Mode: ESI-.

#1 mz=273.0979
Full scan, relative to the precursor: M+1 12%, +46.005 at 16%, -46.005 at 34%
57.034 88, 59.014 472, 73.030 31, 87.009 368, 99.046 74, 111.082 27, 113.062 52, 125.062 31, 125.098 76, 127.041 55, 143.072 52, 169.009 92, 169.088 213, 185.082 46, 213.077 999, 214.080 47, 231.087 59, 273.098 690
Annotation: Ion formula C12H17O7-; adduct and structure open. Observed at 6.9 min. Collision energy 30.
Annotated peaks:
57.034 C3H5O-
59.014 C2H3O2-
87.009 C3H3O3-
99.046 C5H7O2-
113.062 C6H9O2-
125.098 C8H13O-
127.041 C6H7O3-
143.072 C7H11O3-
169.088 C9H13O3-
185.082 C9H13O4- (loss of C3H4O3)
213.077 C10H13O5- (loss of C2H4O2)
231.087 C10H15O6- (loss of C2H2O)
273.098 C12H17O7- (precursor)

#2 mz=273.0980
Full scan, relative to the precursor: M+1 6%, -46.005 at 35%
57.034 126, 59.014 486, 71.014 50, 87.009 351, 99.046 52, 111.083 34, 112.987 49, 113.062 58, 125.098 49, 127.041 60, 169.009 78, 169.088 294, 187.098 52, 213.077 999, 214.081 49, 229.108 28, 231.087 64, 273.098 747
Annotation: Ion formula C12H17O7-; adduct and structure open. Observed at 4.9 min. Collision energy 30.
Annotated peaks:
57.034 C3H5O-
59.014 C2H3O2-
71.014 C3H3O2-
87.009 C3H3O3-
99.046 C5H7O2-
113.062 C6H9O2-
125.098 C8H13O-
169.088 C9H13O3-
187.098 C9H15O4- (loss of C3H2O3)
213.077 C10H13O5- (loss of C2H4O2)
231.087 C10H15O6- (loss of C2H2O)
273.098 C12H17O7- (precursor)

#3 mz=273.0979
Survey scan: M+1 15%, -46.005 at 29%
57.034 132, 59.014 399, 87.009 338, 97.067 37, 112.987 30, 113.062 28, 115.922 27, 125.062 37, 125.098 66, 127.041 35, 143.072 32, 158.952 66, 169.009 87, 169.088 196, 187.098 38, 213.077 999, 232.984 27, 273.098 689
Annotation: Ion formula C12H17O7-; adduct and structure open. Observed at 6.4 min. Collision energy 30.
Annotated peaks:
57.034 C3H5O-
59.014 C2H3O2-
87.009 C3H3O3-
125.098 C8H13O-
169.088 C9H13O3-
213.077 C10H13O5- (loss of C2H4O2)
273.098 C12H17O7- (precursor)

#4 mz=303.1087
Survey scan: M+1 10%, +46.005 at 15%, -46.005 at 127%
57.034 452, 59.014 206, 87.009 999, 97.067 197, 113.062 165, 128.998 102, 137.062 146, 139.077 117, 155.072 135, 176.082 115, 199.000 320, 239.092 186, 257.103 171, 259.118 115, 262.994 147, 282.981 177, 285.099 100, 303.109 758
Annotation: Ion formula C13H19O8-; adduct and structure open. Observed at 7.4 min. Collision energy 30.
Annotated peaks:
57.034 C3H5O-
59.014 C2H3O2-
87.009 C3H3O3-
97.067 C6H9O-
113.062 C6H9O2-
137.062 C8H9O2-
139.077 C8H11O2-
155.072 C8H11O3-
239.092 C12H15O5- (loss of CH2O2 + H2O)
257.103 C12H17O6- (loss of CH2O2)
259.118 C12H19O6- (loss of CO2)
285.099 C13H17O7- (loss of H2O)
303.109 C13H19O8- (precursor)

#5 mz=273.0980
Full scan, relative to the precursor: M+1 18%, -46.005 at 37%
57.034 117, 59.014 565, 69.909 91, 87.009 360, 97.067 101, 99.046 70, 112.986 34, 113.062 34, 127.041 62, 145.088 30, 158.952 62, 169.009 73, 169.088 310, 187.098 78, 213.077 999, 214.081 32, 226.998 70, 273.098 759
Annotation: Ion formula C12H17O7-; adduct and structure open. Observed at 5.6 min. Collision energy 30.
Annotated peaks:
57.034 C3H5O-
59.014 C2H3O2-
87.009 C3H3O3-
97.067 C6H9O-
99.046 C5H7O2-
127.041 C6H7O3-
169.088 C9H13O3-
187.098 C9H15O4- (loss of C3H2O3)
213.077 C10H13O5- (loss of C2H4O2)
273.098 C12H17O7- (precursor)

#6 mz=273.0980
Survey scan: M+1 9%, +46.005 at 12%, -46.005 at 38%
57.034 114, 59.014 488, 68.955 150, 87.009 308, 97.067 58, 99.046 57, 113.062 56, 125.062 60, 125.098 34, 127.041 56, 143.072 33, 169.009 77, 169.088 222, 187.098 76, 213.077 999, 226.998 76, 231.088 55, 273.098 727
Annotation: Ion formula C12H17O7-; adduct and structure open. Observed at 3.8 min. Collision energy 30.
Annotated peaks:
57.034 C3H5O-
59.014 C2H3O2-
87.009 C3H3O3-
97.067 C6H9O-
125.062 C7H9O2-
127.041 C6H7O3-
169.088 C9H13O3-
187.098 C9H15O4- (loss of C3H2O3)
213.077 C10H13O5- (loss of C2H4O2)
231.088 C10H15O6- (loss of C2H2O)
273.098 C12H17O7- (precursor)

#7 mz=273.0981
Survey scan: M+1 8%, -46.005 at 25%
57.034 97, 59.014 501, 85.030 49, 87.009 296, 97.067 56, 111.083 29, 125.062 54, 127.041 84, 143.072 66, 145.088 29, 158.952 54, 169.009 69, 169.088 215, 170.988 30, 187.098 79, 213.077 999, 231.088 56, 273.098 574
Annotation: Ion formula C12H17O7-; adduct and structure open. Observed at 4.4 min. Collision energy 30.
Annotated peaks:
57.034 C3H5O-
59.014 C2H3O2-
85.030 C4H5O2-
87.009 C3H3O3-
97.067 C6H9O-
125.062 C7H9O2-
127.041 C6H7O3-
143.072 C7H11O3-
169.088 C9H13O3-
187.098 C9H15O4- (loss of C3H2O3)
213.077 C10H13O5- (loss of C2H4O2)
231.088 C10H15O6- (loss of C2H2O)
273.098 C12H17O7- (precursor)

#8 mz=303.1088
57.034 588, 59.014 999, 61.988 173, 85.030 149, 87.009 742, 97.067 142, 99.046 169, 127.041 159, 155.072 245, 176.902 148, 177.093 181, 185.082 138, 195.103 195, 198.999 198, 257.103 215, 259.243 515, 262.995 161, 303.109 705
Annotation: Ion formula C13H19O8-; adduct and structure open. Observed at 6.8 min. Collision energy 30.
Annotated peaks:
57.034 C3H5O-
59.014 C2H3O2-
85.030 C4H5O2-
87.009 C3H3O3-
97.067 C6H9O-
99.046 C5H7O2-
155.072 C8H11O3-
177.093 C11H13O2-
185.082 C9H13O4-
195.103 C11H15O3-
257.103 C12H17O6- (loss of CH2O2)
303.109 C13H19O8- (precursor)

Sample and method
Organism: Homo sapiens
Instrument: Thermo Q Exactive Orbitrap
Preparation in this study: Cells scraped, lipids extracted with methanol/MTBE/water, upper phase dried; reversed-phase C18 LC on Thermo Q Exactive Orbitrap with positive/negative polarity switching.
Run details: material: pancreatic cancer cells; extract: methanol/MTBE/water lipid extraction (upper MTBE phase); strain: MiaPaCa-2; chromatography: Reversed phase; Cadenza CD-C18 HPLC column (3.0 μm) 2.0 mm i.d. x 150 mm length (Imtakt, CD025)
Project: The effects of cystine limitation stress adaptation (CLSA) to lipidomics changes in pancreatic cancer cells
